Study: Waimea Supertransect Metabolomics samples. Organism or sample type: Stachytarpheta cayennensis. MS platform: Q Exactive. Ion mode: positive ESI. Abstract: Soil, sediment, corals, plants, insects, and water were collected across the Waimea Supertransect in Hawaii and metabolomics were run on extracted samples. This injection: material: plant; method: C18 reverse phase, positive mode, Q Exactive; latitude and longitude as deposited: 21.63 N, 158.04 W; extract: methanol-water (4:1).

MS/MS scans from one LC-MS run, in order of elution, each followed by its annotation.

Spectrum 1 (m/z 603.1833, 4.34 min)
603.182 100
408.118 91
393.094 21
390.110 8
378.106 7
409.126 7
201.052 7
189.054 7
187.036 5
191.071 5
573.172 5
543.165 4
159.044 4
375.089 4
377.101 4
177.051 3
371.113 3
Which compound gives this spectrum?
Likely formula C31H32O11 ([M+Na]+, ion C31H32NaO11+). Class: 2-arylbenzofuran flavonoids. Confidence 0.99.
Assigned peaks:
159.044 C10H7O2+
187.036 C9H8NaO3+
191.071 C11H11O3+
201.052 C10H10NaO3+
375.089 C13H20NaO11+
377.101 C20H18NaO6+
393.094 C20H18NaO7+
408.118 C21H21NaO7+•
409.126 C21H22NaO7+ loss of C10H10O4
603.182 precursor
Chance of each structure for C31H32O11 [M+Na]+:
COc1cc(C(=O)C(CO)Oc2c(OC)cc(C3Oc4c(OC)cc(C=CC=O)cc4C3CO)cc2OC)ccc1O (in silico) (0.16)
other (0.84)

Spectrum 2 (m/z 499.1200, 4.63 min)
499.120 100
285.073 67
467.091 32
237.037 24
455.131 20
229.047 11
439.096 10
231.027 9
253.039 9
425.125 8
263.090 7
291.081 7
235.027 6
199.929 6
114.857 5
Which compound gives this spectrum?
Likely formula C23H24O11 ([M+Na]+, ion C23H24NaO11+). Confidence 0.91.
Assigned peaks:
229.047 C11H10NaO4+
231.027 C10H8NaO5+
237.037 C9H10NaO6+
263.090 C12H16NaO5+
285.073 C14H14NaO5+
425.125 C23H21O8+ loss of H3NaO3
455.131 C22H24NaO9+ loss of CO2
499.120 precursor

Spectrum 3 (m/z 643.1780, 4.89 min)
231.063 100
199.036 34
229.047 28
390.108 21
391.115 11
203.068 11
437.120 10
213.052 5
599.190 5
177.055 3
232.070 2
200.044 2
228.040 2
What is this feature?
Likely formula C33H32O12 ([M+Na]+, ion C33H32NaO12+). Confidence 0.95.
Assigned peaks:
199.036 C10H8NaO3+
203.068 C10H12NaO3+
213.052 C11H10NaO3+
229.047 C11H10NaO4+
231.063 C11H12NaO4+
390.108 C21H19NaO6+•
391.115 C21H20NaO6+
599.190 C32H32NaO10+ loss of CO2
Chance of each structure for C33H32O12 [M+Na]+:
COC(=O)C=Cc1ccc(OC(=Cc2ccc(OC(=Cc3ccc(OC)c(OC)c3)C(=O)OC)c(OC)c2)C(=O)O)c(OC)c1 (in silico) (0.06)
CCOC(=O)C=Cc1cc(OC)c(O)c(-c2cc(C=C(Oc3ccc(C=CC(=O)OC)cc3OC)C(=O)O)cc(OC)c2O)c1 (in silico) (0.06)
other (0.88)

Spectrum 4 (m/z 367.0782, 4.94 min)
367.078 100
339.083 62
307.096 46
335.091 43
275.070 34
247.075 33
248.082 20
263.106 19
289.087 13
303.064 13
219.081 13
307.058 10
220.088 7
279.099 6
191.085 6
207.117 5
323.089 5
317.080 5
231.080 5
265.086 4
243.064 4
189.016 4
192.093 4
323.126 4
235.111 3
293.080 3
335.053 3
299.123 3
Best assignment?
Likely formula C18H16O7 ([M+Na]+, ion C18H16NaO7+). Confidence 0.94.
Assigned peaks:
189.016 C8H6NaO4+ loss of C10H10O3
191.085 C15H11+ loss of C3H5NaO7
219.081 C16H11O+ loss of C2H5NaO6
220.088 C16H12O+•
231.080 C17H11O+ loss of CH5NaO6
243.064 C12H12NaO4+ loss of C6H4O3
247.075 C17H11O2+ loss of CH5NaO5
265.086 C17H13O3+ loss of CH3NaO4
275.070 C18H11O3+ loss of H5NaO4
279.099 C16H16NaO3+ loss of C2O4
303.064 C17H12NaO4+ loss of CH2O2 + H2O
307.058 C16H12NaO5+ loss of C2H4O2
323.089 C17H16NaO5+ loss of CO2
335.053 C17H12NaO6+ loss of CH4O
339.083 C17H16NaO6+ loss of CO
367.078 precursor

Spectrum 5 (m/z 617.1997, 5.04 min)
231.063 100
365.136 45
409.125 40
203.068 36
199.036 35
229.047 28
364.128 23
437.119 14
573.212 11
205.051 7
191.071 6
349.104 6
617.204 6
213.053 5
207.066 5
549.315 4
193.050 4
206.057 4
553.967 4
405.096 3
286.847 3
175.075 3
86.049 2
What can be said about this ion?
Likely formula C32H34O11 ([M+Na]+, ion C32H34NaO11+). Confidence 0.91.
Assigned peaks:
191.071 C11H11O3+
193.050 C10H9O4+
199.036 C10H8NaO3+
203.068 C10H12NaO3+
207.066 C11H11O4+
213.053 C11H10NaO3+
229.047 C11H10NaO4+
231.063 C11H12NaO4+
349.104 C19H18NaO5+
364.128 C20H21NaO5+•
365.136 C20H22NaO5+
409.125 C21H22NaO7+
573.212 C31H34NaO9+ loss of CO2
617.204 precursor

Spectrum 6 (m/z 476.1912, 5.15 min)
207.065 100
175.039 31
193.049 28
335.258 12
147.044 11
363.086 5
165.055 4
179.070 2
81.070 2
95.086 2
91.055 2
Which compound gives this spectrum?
Level 4: C24H30NO9+.
Assigned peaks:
147.044 C9H7O2+
175.039 C10H7O3+
193.049 C10H9O4+
207.065 C11H11O4+

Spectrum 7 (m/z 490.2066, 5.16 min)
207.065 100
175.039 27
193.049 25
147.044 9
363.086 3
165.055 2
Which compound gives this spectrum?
Best ion formula, uncertain: C25H32NO9+. Confidence 0.51.
Assigned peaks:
147.044 C9H7O2+
175.039 C10H7O3+
193.049 C10H9O4+
207.065 C11H11O4+

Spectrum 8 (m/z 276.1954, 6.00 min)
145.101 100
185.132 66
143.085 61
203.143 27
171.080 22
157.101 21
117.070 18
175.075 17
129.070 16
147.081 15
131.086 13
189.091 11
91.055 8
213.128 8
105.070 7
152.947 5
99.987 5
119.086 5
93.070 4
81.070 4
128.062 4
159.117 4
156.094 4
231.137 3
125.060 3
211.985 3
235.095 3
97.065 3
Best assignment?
The ion is C17H26NO2+. Confidence 0.99.
Assigned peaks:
81.070 C6H9+ loss of C11H17NO2
91.055 C7H7+ loss of C10H19NO2
93.070 C7H9+ loss of C10H17NO2
105.070 C8H9+ loss of C9H17NO2
117.070 C9H9+ loss of C8H17NO2
119.086 C9H11+ loss of C8H15NO2
129.070 C10H9+ loss of C7H17NO2
131.086 C10H11+ loss of C7H15NO2
143.085 C11H11+ loss of C6H15NO2
145.101 C11H13+ loss of C6H13NO2
147.081 C10H11O+ loss of C7H15NO
157.101 C12H13+ loss of C5H13NO2
175.075 C11H11O2+ loss of C6H15N
185.132 C14H17+ loss of C3H9NO2
189.091 C12H13O2+ loss of C5H13N
203.143 C14H19O+ loss of C3H7NO
213.128 C15H17O+ loss of C2H9NO

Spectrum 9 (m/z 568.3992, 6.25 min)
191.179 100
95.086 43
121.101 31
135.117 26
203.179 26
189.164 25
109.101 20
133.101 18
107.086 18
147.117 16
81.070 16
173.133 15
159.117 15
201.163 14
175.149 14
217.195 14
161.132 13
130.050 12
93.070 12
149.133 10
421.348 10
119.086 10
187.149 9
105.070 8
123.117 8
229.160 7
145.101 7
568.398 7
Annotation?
The ion is C35H54NO5+. Confidence 1.00.
Assigned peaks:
81.070 C6H9+
93.070 C7H9+
95.086 C7H11+
105.070 C8H9+
107.086 C8H11+
109.101 C8H13+
119.086 C9H11+
121.101 C9H13+
123.117 C9H15+
130.050 C5H8NO3+
133.101 C10H13+
135.117 C10H15+
145.101 C11H13+
147.117 C11H15+
149.133 C11H17+
159.117 C12H15+
161.132 C12H17+
173.133 C13H17+
175.149 C13H19+
187.149 C14H19+
189.164 C14H21+
191.179 C14H23+
201.163 C15H21+
203.179 C15H23+
217.195 C16H25+
421.348 C30H45O+ loss of C5H9NO4
568.398 precursor

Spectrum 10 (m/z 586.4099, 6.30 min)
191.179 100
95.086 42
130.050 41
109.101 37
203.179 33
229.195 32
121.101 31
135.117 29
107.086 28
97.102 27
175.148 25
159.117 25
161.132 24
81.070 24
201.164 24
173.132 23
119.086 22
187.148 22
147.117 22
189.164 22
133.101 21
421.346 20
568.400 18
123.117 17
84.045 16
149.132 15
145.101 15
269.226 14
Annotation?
Likely formula C35H55NO6 ([M+H]+, ion C35H56NO6+). Confidence 0.71.
Assigned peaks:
81.070 C6H9+
84.045 C4H6NO+
95.086 C7H11+
97.102 C7H13+
107.086 C8H11+
109.101 C8H13+
119.086 C9H11+
121.101 C9H13+
123.117 C9H15+
130.050 C5H8NO3+
133.101 C10H13+
135.117 C10H15+
145.101 C11H13+
147.117 C11H15+
149.132 C11H17+
159.117 C12H15+
161.132 C12H17+
173.132 C13H17+
175.148 C13H19+
187.148 C14H19+
189.164 C14H21+
191.179 C14H23+
201.164 C15H21+
203.179 C15H23+
229.195 C17H25+
269.226 C20H29+
421.346 C30H45O+ loss of C5H11NO5
568.400 C35H54NO5+ loss of H2O

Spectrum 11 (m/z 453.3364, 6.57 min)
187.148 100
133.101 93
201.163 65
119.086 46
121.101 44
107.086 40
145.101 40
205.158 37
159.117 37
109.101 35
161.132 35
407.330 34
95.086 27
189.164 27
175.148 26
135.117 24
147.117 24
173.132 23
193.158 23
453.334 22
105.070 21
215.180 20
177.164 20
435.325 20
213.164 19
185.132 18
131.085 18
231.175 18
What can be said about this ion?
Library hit: C=C(C)C1CCC2(C(=O)O)CCC3(C)C(CCC4C5(C)CCC(=O)C(C)(C)C5C(O)CC43C)C12; C30H46O4; [M+H-H2O]+. No standard was run, so an isomer is possible.
Assigned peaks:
105.070 C8H9+
107.086 C8H11+
109.101 C8H13+
119.086 C9H11+
121.101 C9H13+
131.085 C10H11+
133.101 C10H13+
135.117 C10H15+
145.101 C11H13+
147.117 C11H15+
159.117 C12H15+
161.132 C12H17+
173.132 C13H17+
175.148 C13H19+
177.164 C13H21+
185.132 C14H17+
187.148 C14H19+
189.164 C14H21+
193.158 C13H21O+
201.163 C15H21+
205.158 C14H21O+
213.164 C16H21+
215.180 C16H23+
231.175 C16H23O+
407.330 C29H43O+ loss of CH2O2
453.334 precursor

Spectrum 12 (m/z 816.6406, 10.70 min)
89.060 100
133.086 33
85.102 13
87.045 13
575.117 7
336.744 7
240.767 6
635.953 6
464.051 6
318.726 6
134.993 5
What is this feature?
Likely formula C42H86O13 ([M+NH4]+, ion C42H90NO13+). Class: Organooxygen compounds. Confidence 0.92.
Assigned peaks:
85.102 C6H13+
87.045 C4H7O2+
89.060 C4H9O2+
133.086 C6H13O3+
134.993 C3H3O6+
Chance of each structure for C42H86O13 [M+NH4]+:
CCCCCCCCCCCCCCCCCCOCCOCCOCCOCCOCCOCCOCCOCCOCCOCCOCCOCCO (0.48)
CCCCCCCCC(CCCCCCCC)COCCOCCOCCOCCOCCOCCOCCOCCOCCOCCOCCOCCO (0.03)
other (0.49)
